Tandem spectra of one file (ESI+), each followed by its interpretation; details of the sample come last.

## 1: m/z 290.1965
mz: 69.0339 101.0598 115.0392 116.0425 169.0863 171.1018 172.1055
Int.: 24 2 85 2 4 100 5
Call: Ion formula C14H28NO5+; adduct and structure open. tR 5.3 min.
Assigned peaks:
  171.1018: C9H15O3+
  115.0392: C5H7O3+
  69.0339: C4H5O+

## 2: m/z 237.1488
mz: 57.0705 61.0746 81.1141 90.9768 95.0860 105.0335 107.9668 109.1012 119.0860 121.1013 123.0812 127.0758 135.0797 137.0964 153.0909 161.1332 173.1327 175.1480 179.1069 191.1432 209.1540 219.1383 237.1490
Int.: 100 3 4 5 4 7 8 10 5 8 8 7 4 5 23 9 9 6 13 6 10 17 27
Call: Ion formula C14H21O3+; adduct and structure open. tR 5.4 min.
Assigned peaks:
  237.1490: C14H21O3+ (precursor)
  219.1383: C14H19O2+ (H2O lost)
  209.1540: C13H21O2+ (CO lost)
  191.1432: C13H19O+ (CH2O2 lost)
  179.1069: C11H15O2+ (C3H6O lost)
  175.1480: C13H19+ (CH2O3 lost)
  173.1327: C13H17+ (CH2O2 + H2O lost)
  161.1332: C12H17+ (C2H4O3 lost)
  153.0909: C9H13O2+ (C5H8O lost)
  137.0964: C9H13O+
  135.0797: C9H11O+
  127.0758: C7H11O2+
  123.0812: C8H11O+
  121.1013: C9H13+
  119.0860: C9H11+
  109.1012: C8H13+
  105.0335: C7H5O+
  95.0860: C7H11+
  57.0705: C4H9+

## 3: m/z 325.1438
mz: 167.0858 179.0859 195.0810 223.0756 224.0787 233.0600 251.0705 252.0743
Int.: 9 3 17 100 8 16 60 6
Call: Ion formula C20H21O4+; adduct and structure open. tR 5.7 min.
Assigned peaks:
  251.0705: C16H11O3+ (C4H10O lost)
  223.0756: C15H11O2+
  195.0810: C14H11O+
  167.0858: C13H11+

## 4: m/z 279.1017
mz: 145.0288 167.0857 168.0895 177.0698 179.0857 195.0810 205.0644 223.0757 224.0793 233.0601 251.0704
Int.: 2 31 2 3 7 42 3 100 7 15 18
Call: Ion C18H15O3+, likely [M+H]+ of C18H14O3; structure open. tR 5.7 min.
Assigned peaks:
  251.0704: C16H11O3+ (C2H4 lost)
  233.0601: C16H9O2+ (C2H6O lost)
  223.0757: C15H11O2+ (C3H4O lost)
  195.0810: C14H11O+ (C4H4O2 lost)
  179.0857: C14H11+
  167.0857: C13H11+
Ranked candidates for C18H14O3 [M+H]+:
  2-ethoxy-3-phenylnaphthalene-1,4-dione, CCOC1=C(c2ccccc2)C(=O)c2ccccc2C1=O: 34%
  2-ethoxy-6-phenylnaphthalene-1,4-dione, CCOC1=CC(=O)c2cc(-c3ccccc3)ccc2C1=O: 12%
  2-(4-ethoxyphenyl)naphthalene-1,4-dione, CCOc1ccc(C2=CC(=O)c3ccccc3C2=O)cc1: 5%
  2-ethoxy-5-phenylnaphthalene-1,4-dione, CCOC1=CC(=O)c2c(cccc2-c2ccccc2)C1=O: 3%
  none of these: 46%

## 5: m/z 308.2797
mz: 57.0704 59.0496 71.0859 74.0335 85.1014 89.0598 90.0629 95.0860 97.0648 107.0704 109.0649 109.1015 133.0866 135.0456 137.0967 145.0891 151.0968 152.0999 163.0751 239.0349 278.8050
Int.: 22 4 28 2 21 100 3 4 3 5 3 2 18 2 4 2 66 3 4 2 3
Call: Ion C16H38NO4+, likely [M+NH4]+ of C16H34O4; structure open. tR 5.8 min.
Assigned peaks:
  151.0968: C6H15O4+
  137.0967: C9H13O+
  107.0704: C4H11O3+
  85.1014: C6H13+
  71.0859: C5H11+
  57.0704: C4H9+
Ranked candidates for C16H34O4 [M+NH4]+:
  2-[2-(2-decoxyethoxy)ethoxy]ethanol, CCCCCCCCCCOCCOCCOCCO: 49%
  2-[2-[2-(8-methylnonoxy)ethoxy]ethoxy]ethanol, CC(C)CCCCCCCOCCOCCOCCO: 14%
  2-[2-[2-(3-methylnonoxy)ethoxy]ethoxy]ethanol, CCCCCCC(C)CCOCCOCCOCCO: 6%
  2-[2-[2-(7-methylnonoxy)ethoxy]ethoxy]ethanol, CCC(C)CCCCCCOCCOCCOCCO: 4%
  none of these: 27%

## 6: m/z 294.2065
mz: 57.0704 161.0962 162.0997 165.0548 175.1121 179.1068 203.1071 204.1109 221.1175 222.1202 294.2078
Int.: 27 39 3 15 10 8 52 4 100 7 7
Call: Ion formula C17H28NO3+; adduct and structure open. Class: Benzene and substituted derivatives. tR 5.8 min.
Assigned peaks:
  294.2078: C17H28NO3+ (precursor)
  221.1175: C13H17O3+ (C4H11N lost)
  179.1068: C11H15O2+
  175.1121: C12H15O+
  165.0548: C9H9O3+
  161.0962: C11H13O+
  57.0704: C4H9+

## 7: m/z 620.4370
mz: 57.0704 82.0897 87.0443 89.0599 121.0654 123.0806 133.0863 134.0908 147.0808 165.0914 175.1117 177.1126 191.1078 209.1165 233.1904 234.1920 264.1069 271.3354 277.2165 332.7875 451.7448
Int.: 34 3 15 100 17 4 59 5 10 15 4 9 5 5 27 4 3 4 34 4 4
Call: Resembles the [M+NH4]+ spectrum of Nonoxynol-9 (CCCCCCCCCc1ccc(OCCOCCOCCOCCOCCOCCOCCOCCOCCO)cc1, m/z 634.4525); the precursor differs by -CH2. Likely C32H58O10, observed as [M+NH4]+. Most simply one CH2 fewer (demethylated form or lower homolog), position undetermined. The formula is firmer than the structure. tR 5.9 min.
Assigned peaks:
  277.2165: C18H29O2+
  233.1904: C16H25O+
  209.1165: C12H17O3+
  191.1078: C12H15O2+
  177.1126: C8H17O4+
  165.0914: C10H13O2+
  147.0808: C10H11O+
  133.0863: C6H13O3+
  121.0654: C8H9O+
  89.0599: C4H9O2+
  87.0443: C4H7O2+
  57.0704: C4H9+

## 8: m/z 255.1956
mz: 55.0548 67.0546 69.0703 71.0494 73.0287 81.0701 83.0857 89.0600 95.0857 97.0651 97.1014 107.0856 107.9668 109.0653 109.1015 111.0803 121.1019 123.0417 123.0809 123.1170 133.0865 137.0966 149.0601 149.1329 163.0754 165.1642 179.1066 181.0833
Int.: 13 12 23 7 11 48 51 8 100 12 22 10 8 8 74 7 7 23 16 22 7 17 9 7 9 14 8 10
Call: Ion C15H27O3+, likely [M+H]+ of C15H26O3; structure open. tR 5.9 min.
Assigned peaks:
  165.1642: C12H21+ (C3H6O3 lost)
  149.1329: C11H17+
  137.0966: C9H13O+
  123.1170: C9H15+
  123.0809: C8H11O+
  121.1019: C9H13+
  111.0803: C7H11O+
  109.1015: C8H13+
  109.0653: C7H9O+
  107.0856: C8H11+
  97.1014: C7H13+
  97.0651: C6H9O+
  95.0857: C7H11+
  83.0857: C6H11+
  81.0701: C6H9+
  73.0287: C3H5O2+
  71.0494: C4H7O+
  69.0703: C5H9+
  67.0546: C5H7+
  55.0548: C4H7+
Ranked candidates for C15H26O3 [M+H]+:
  10-(oxiran-2-yl)decyl prop-2-enoate, C=CC(=O)OCCCCCCCCCCC1CO1: 7%
  11-oxododecyl prop-2-enoate, C=CC(=O)OCCCCCCCCCCC(C)=O: 5%
  none of these: 88%

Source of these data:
Organism: Homo sapiens
Mass spectrometer: Q Exactive
Sample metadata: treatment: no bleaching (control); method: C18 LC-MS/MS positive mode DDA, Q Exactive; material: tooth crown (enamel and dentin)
Dataset: phase 3 300 human teeth samples
Keywords: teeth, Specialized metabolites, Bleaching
